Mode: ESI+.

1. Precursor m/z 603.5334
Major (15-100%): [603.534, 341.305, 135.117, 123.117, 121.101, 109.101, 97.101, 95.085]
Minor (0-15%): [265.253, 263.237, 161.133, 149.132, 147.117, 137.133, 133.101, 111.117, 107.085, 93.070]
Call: Likely formula C39H72O5 ([M+H-H2O]+, ion C39H71O4+). Likely class: Glycerolipids. Eluted at 3063 s.
Fragment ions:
- 603.534 C39H71O4+ precursor
- 341.305 C21H41O3+
- 265.253 C18H33O+
- 263.237 C18H31O+
- 161.133 C12H17+
- 149.132 C11H17+
- 147.117 C11H15+
- 137.133 C10H17+
- 135.117 C10H15+
- 133.101 C10H13+
- 123.117 C9H15+
- 121.101 C9H13+
- 111.117 C8H15+
- 109.101 C8H13+
- 107.085 C8H11+
- 97.101 C7H13+
- 95.085 C7H11+
- 93.070 C7H9+

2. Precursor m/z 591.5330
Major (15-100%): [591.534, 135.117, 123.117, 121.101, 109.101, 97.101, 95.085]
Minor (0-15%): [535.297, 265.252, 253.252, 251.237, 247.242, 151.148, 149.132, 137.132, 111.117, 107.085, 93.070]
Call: Likely formula C38H72O5 ([M+H-H2O]+, ion C38H71O4+). Likely class: Glycerolipids. Eluted at 3054 s.
Fragment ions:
- 591.534 C38H71O4+ precursor
- 265.252 C18H33O+
- 253.252 C17H33O+
- 251.237 C17H31O+
- 247.242 C18H31+
- 151.148 C11H19+
- 149.132 C11H17+
- 137.132 C10H17+
- 135.117 C10H15+
- 123.117 C9H15+
- 121.101 C9H13+
- 111.117 C8H15+
- 109.101 C8H13+
- 107.085 C8H11+
- 97.101 C7H13+
- 95.085 C7H11+
- 93.070 C7H9+

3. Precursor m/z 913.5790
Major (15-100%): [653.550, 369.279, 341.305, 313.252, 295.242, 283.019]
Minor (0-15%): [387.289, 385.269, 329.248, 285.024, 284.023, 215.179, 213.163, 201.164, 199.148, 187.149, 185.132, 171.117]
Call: Likely formula C49H85O13P ([M+H]+, ion C49H86O13P+). Likely class: Glycerophospholipids. Eluted at 3021 s.
Fragment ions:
- 387.289 C25H39O3+
- 369.279 C25H37O2+
- 341.305 C21H41O3+
- 329.248 C22H33O2+
- 313.252 C22H33O+
- 295.242 C22H31+
- 215.179 C16H23+
- 213.163 C16H21+
- 201.164 C15H21+
- 199.148 C15H19+
- 185.132 C14H17+
- 171.117 C13H15+

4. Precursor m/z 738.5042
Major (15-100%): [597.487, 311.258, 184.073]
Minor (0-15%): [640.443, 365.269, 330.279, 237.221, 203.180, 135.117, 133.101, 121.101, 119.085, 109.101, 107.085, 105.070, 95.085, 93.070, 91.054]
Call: Ion formula C41H73NO8P+; adduct and structure open. Likely class: Glycerophospholipids. Eluted at 3006 s.
Fragment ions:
- 597.487 C39H65O4+
- 365.269 C22H37O4+
- 330.279 C22H36NO+
- 311.258 C19H35O3+
- 237.221 C16H29O+
- 203.180 C15H23+
- 184.073 C5H15NO4P+
- 135.117 C10H15+
- 133.101 C10H13+
- 121.101 C9H13+
- 119.085 C9H11+
- 109.101 C8H13+
- 107.085 C8H11+
- 105.070 C8H9+
- 95.085 C7H11+
- 91.054 C7H7+

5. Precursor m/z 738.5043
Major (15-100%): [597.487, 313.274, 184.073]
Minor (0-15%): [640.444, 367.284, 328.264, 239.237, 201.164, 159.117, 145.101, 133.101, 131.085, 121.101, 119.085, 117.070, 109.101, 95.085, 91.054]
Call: Ion formula C41H73NO8P+; adduct and structure open. Likely class: Glycerophospholipids. Eluted at 3069 s.
Fragment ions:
- 597.487 C39H65O4+
- 367.284 C22H39O4+
- 328.264 C22H34NO+
- 313.274 C19H37O3+
- 239.237 C16H31O+
- 201.164 C15H21+
- 184.073 C5H15NO4P+
- 159.117 C12H15+
- 145.101 C11H13+
- 133.101 C10H13+
- 131.085 C10H11+
- 121.101 C9H13+
- 119.085 C9H11+
- 117.070 C9H9+
- 109.101 C8H13+
- 95.085 C7H11+
- 91.054 C7H7+

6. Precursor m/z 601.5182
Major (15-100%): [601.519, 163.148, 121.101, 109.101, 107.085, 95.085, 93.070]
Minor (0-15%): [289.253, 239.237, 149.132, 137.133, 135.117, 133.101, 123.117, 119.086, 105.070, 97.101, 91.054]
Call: Likely formula C39H70O5 ([M+H-H2O]+, ion C39H69O4+). Likely class: Glycerolipids. Eluted at 2805 s.
Fragment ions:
- 601.519 C39H69O4+ precursor
- 289.253 C20H33O+
- 239.237 C16H31O+
- 163.148 C12H19+
- 149.132 C11H17+
- 137.133 C10H17+
- 135.117 C10H15+
- 133.101 C10H13+
- 123.117 C9H15+
- 121.101 C9H13+
- 119.086 C9H11+
- 109.101 C8H13+
- 107.085 C8H11+
- 105.070 C8H9+
- 97.101 C7H13+
- 95.085 C7H11+
- 93.070 C7H9+
- 91.054 C7H7+

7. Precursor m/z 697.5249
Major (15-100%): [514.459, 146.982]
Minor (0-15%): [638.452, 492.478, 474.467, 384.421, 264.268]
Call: Lipid SM 32:1;O2 (C37H75N2O6P, [M+Na]+); chains and positions are not fixed. Eluted at 2672 s.
Fragment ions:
- 638.452 C34H66NNaO6P+ (loss of C3H9N)
- 474.467 C32H60NO+
- 384.421 C25H54NO+
- 146.982 C2H5NaO4P+

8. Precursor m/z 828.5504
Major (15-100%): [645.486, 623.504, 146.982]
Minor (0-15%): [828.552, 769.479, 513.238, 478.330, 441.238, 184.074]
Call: Likely formula C46H80NO8P ([M+Na]+, ion C46H80NNaO8P+). Eluted at 3124 s.
Fragment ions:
- 828.552 C46H80NNaO8P+ precursor
- 769.479 C43H71NaO8P+ (loss of C3H9N)
- 623.504 C41H67O4+
- 146.982 C2H5NaO4P+

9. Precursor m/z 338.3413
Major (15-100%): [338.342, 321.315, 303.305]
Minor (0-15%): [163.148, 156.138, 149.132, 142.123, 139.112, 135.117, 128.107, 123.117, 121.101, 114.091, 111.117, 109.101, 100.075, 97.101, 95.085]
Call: C22H43NO, seen as [M+H]+: FA 22:1 amide. The chain is known only by its carbons and double bonds. Eluted at 2301 s.
Fragment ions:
- 338.342 C22H44NO+ precursor
- 321.315 C22H41O+ (loss of NH3)
- 303.305 C22H39+ (loss of H2O + NH3)
- 163.148 C12H19+
- 156.138 C9H18NO+
- 149.132 C11H17+
- 142.123 C8H16NO+
- 139.112 C9H15O+
- 135.117 C10H15+
- 128.107 C7H14NO+
- 123.117 C9H15+
- 121.101 C9H13+
- 114.091 C6H12NO+
- 111.117 C8H15+
- 109.101 C8H13+
- 97.101 C7H13+

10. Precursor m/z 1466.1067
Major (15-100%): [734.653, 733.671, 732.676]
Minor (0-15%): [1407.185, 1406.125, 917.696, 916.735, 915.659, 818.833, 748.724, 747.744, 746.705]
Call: Unknown. Eluted at 3118 s.

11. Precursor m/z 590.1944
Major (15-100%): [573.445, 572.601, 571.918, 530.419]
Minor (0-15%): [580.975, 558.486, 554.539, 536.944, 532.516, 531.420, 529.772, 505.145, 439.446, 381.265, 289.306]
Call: Unknown. Eluted at 2354 s.

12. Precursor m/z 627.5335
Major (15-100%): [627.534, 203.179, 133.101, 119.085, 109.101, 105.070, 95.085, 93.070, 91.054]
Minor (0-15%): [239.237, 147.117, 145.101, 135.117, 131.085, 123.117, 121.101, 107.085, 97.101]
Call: Likely formula C41H72O5 ([M+H-H2O]+, ion C41H71O4+). Eluted at 2908 s.
Fragment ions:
- 627.534 C41H71O4+ precursor
- 239.237 C16H31O+
- 203.179 C15H23+
- 147.117 C11H15+
- 145.101 C11H13+
- 135.117 C10H15+
- 133.101 C10H13+
- 131.085 C10H11+
- 123.117 C9H15+
- 121.101 C9H13+
- 119.085 C9H11+
- 109.101 C8H13+
- 107.085 C8H11+
- 105.070 C8H9+
- 97.101 C7H13+
- 95.085 C7H11+
- 93.070 C7H9+
- 91.054 C7H7+

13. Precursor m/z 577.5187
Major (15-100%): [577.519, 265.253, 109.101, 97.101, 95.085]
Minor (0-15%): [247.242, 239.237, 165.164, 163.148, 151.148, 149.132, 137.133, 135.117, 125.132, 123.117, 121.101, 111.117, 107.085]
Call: Ion formula C37H69O4+; adduct and structure open. Eluted at 2893 s.
Fragment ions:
- 577.519 C37H69O4+ precursor
- 265.253 C18H33O+
- 247.242 C18H31+
- 239.237 C16H31O+
- 165.164 C12H21+
- 163.148 C12H19+
- 151.148 C11H19+
- 149.132 C11H17+
- 137.133 C10H17+
- 135.117 C10H15+
- 125.132 C9H17+
- 123.117 C9H15+
- 121.101 C9H13+
- 111.117 C8H15+
- 109.101 C8H13+
- 107.085 C8H11+
- 97.101 C7H13+
- 95.085 C7H11+

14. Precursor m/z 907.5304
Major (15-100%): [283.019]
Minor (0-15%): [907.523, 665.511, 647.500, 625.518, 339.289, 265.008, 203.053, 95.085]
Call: Likely formula C47H81O13P ([M+Na]+, ion C47H81NaO13P+). Likely class: Glycerophospholipids. Eluted at 2694 s.
Fragment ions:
- 907.523 C47H81NaO13P+ precursor
- 339.289 C21H39O3+
- 283.019 C6H13NaO9P+
- 265.008 C6H11NaO8P+

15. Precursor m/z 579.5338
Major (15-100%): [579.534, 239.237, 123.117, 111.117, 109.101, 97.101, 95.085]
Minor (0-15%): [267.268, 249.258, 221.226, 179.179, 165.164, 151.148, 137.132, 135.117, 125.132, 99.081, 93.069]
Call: Ion formula C37H71O4+; adduct and structure open. Likely class: Glycerolipids. Eluted at 3126 s.
Fragment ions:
- 579.534 C37H71O4+ precursor
- 267.268 C18H35O+
- 249.258 C18H33+
- 239.237 C16H31O+
- 221.226 C16H29+
- 165.164 C12H21+
- 151.148 C11H19+
- 137.132 C10H17+
- 125.132 C9H17+
- 123.117 C9H15+
- 111.117 C8H15+
- 109.101 C8H13+
- 97.101 C7H13+
- 95.085 C7H11+

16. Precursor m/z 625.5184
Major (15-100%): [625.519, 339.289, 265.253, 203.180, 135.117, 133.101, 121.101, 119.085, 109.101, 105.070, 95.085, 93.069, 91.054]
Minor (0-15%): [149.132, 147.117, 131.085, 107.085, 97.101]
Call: Likely formula C41H70O5 ([M+H-H2O]+, ion C41H69O4+). Likely class: Glycerolipids. Eluted at 2750 s.
Fragment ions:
- 625.519 C41H69O4+ precursor
- 339.289 C21H39O3+
- 265.253 C18H33O+
- 203.180 C15H23+
- 149.132 C11H17+
- 147.117 C11H15+
- 135.117 C10H15+
- 133.101 C10H13+
- 131.085 C10H11+
- 121.101 C9H13+
- 119.085 C9H11+
- 109.101 C8H13+
- 107.085 C8H11+
- 105.070 C8H9+
- 97.101 C7H13+
- 95.085 C7H11+
- 93.069 C7H9+
- 91.054 C7H7+

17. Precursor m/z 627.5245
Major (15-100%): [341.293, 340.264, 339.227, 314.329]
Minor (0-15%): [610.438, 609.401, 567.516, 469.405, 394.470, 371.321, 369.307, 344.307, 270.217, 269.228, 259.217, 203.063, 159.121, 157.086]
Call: No annotation. Eluted at 2708 s.

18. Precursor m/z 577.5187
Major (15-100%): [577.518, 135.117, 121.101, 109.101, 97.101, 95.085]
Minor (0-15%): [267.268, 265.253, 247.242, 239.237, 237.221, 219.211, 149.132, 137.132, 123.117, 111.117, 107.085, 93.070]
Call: Ion formula C37H69O4+; adduct and structure open. Eluted at 2956 s.
Fragment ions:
- 577.518 C37H69O4+ precursor
- 267.268 C18H35O+
- 265.253 C18H33O+
- 247.242 C18H31+
- 239.237 C16H31O+
- 237.221 C16H29O+
- 219.211 C16H27+
- 149.132 C11H17+
- 137.132 C10H17+
- 135.117 C10H15+
- 123.117 C9H15+
- 121.101 C9H13+
- 111.117 C8H15+
- 109.101 C8H13+
- 107.085 C8H11+
- 97.101 C7H13+
- 95.085 C7H11+
- 93.070 C7H9+

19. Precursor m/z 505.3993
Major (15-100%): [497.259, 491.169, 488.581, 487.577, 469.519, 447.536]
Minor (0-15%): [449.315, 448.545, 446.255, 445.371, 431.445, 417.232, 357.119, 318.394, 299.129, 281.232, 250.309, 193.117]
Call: Unknown. Eluted at 2924 s.

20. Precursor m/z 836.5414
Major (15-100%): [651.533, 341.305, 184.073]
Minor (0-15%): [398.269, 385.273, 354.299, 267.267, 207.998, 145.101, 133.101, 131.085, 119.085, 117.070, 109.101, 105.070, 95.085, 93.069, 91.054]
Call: Fragments are those of a phosphatidylserine. Mass fits PS 40:6, C46H78NO10P, as [M+H]+. Eluted at 3052 s.
Fragment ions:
- 398.269 C25H36NO3+
- 354.299 C21H40NO3+
- 341.305 C21H41O3+
- 267.267 C18H35O+
- 145.101 C11H13+
- 133.101 C10H13+
- 131.085 C10H11+
- 119.085 C9H11+
- 117.070 C9H9+
- 109.101 C8H13+
- 105.070 C8H9+
- 95.085 C7H11+
- 93.069 C7H9+
- 91.054 C7H7+

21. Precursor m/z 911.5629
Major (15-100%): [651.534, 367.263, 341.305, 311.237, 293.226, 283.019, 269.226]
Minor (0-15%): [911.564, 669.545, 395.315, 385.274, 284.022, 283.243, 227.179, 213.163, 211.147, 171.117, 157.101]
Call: Likely formula C49H83O13P ([M+H]+, ion C49H84O13P+). Likely class: Glycerophospholipids. Eluted at 2950 s.
Fragment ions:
- 911.564 C49H84O13P+ precursor
- 395.315 C24H43O4+
- 385.274 C25H37O3+
- 367.263 C25H35O2+
- 341.305 C21H41O3+
- 311.237 C22H31O+
- 293.226 C22H29+
- 269.226 C20H29+
- 227.179 C17H23+
- 213.163 C16H21+
- 171.117 C13H15+
- 157.101 C12H13+

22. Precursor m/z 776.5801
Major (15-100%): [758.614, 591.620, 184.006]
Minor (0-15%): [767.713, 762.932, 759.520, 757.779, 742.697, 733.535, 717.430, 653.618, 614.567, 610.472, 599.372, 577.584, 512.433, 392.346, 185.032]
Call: No confident match or formula. Eluted at 2461 s.

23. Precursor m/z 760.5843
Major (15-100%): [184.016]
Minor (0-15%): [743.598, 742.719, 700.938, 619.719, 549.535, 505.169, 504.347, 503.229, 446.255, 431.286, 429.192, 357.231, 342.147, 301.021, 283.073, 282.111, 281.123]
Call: Ion formula C42H83NO8P+; adduct and structure open. Likely class: Glycerophospholipids. Eluted at 2601 s.
Fragment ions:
- 283.073 C13H16O5P+
- 184.016 C7H7NO3P+

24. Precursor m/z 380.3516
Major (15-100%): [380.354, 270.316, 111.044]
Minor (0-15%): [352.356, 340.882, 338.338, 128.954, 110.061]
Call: Likely formula C24H45NO2 ([M+H]+, ion C24H46NO2+). Eluted at 2376 s.
Fragment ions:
- 380.354 C24H46NO2+ precursor
- 270.316 C18H40N+
- 111.044 C6H7O2+
Candidates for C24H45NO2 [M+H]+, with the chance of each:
- CCCCCCCCCCCCCCCCCCNCc1ccc(CO)o1 (in silico) 0.23
- other 0.77

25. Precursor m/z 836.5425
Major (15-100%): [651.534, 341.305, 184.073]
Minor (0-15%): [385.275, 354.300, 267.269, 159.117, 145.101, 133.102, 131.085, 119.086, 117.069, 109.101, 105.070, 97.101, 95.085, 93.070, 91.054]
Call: PS 40:6, C46H78NO10P, [M+H]+; phosphatidylserine by its class-specific fragments. Sum composition; the individual chains are not resolved. Eluted at 2990 s.
Fragment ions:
- 385.275 C25H37O3+
- 354.300 C21H40NO3+
- 341.305 C21H41O3+
- 267.269 C18H35O+
- 159.117 C12H15+
- 145.101 C11H13+
- 133.102 C10H13+
- 131.085 C10H11+
- 119.086 C9H11+
- 117.069 C9H9+
- 109.101 C8H13+
- 105.070 C8H9+
- 97.101 C7H13+
- 95.085 C7H11+
- 93.070 C7H9+
- 91.054 C7H7+

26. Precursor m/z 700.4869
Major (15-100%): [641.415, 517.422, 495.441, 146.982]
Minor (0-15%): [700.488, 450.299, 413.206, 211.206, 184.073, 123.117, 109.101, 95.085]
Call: C36H72NO8P, seen as [M+Na]+: PC 28:0. Sum composition; the individual chains are not resolved. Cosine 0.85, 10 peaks. Eluted at 2743 s.
Fragment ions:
- 700.488 C36H72NNaO8P+ precursor
- 517.422 C31H58NaO4+
- 495.441 C31H59O4+
- 450.299 C22H45NO6P+
- 413.206 C19H35NaO6P+
- 211.206 C14H27O+
- 146.982 C2H5NaO4P+
- 123.117 C9H15+
- 109.101 C8H13+
- 95.085 C7H11+

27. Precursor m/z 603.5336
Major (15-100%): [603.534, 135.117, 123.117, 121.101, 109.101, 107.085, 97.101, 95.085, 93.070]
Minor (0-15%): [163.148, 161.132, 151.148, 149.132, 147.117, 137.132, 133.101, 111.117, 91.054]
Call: Likely formula C39H72O5 ([M+H-H2O]+, ion C39H71O4+). Eluted at 2996 s.
Fragment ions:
- 603.534 C39H71O4+ precursor
- 163.148 C12H19+
- 161.132 C12H17+
- 151.148 C11H19+
- 149.132 C11H17+
- 147.117 C11H15+
- 137.132 C10H17+
- 135.117 C10H15+
- 133.101 C10H13+
- 123.117 C9H15+
- 121.101 C9H13+
- 111.117 C8H15+
- 109.101 C8H13+
- 107.085 C8H11+
- 97.101 C7H13+
- 95.085 C7H11+
- 93.070 C7H9+
- 91.054 C7H7+

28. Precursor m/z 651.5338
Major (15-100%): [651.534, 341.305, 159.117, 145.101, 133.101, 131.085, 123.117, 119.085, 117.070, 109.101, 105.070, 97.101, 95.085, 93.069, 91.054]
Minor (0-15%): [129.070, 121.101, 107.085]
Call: Likely formula C43H72O5 ([M+H-H2O]+, ion C43H71O4+). Eluted at 2941 s.
Fragment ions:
- 651.534 C43H71O4+ precursor
- 341.305 C21H41O3+
- 159.117 C12H15+
- 145.101 C11H13+
- 133.101 C10H13+
- 131.085 C10H11+
- 129.070 C10H9+
- 123.117 C9H15+
- 121.101 C9H13+
- 119.085 C9H11+
- 117.070 C9H9+
- 109.101 C8H13+
- 107.085 C8H11+
- 105.070 C8H9+
- 97.101 C7H13+
- 95.085 C7H11+
- 93.069 C7H9+
- 91.054 C7H7+

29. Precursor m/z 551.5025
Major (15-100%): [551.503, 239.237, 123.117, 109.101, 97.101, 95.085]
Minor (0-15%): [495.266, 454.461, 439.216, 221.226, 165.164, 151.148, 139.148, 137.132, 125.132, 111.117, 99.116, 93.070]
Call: Ion formula C35H67O4+; adduct and structure open. Likely class: Glycerolipids. Eluted at 2864 s.
Fragment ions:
- 551.503 C35H67O4+ precursor
- 239.237 C16H31O+
- 221.226 C16H29+
- 165.164 C12H21+
- 151.148 C11H19+
- 137.132 C10H17+
- 125.132 C9H17+
- 123.117 C9H15+
- 111.117 C8H15+
- 109.101 C8H13+
- 97.101 C7H13+
- 95.085 C7H11+

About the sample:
Species: Homo sapiens
Instrument: LTQ Orbitrap Velos
Treatment: MERS-CoV delta4b mutant infection
Method: lipidomics, positive mode
Material: Calu-3 2B4 cells
Time: 0 hours
Dataset: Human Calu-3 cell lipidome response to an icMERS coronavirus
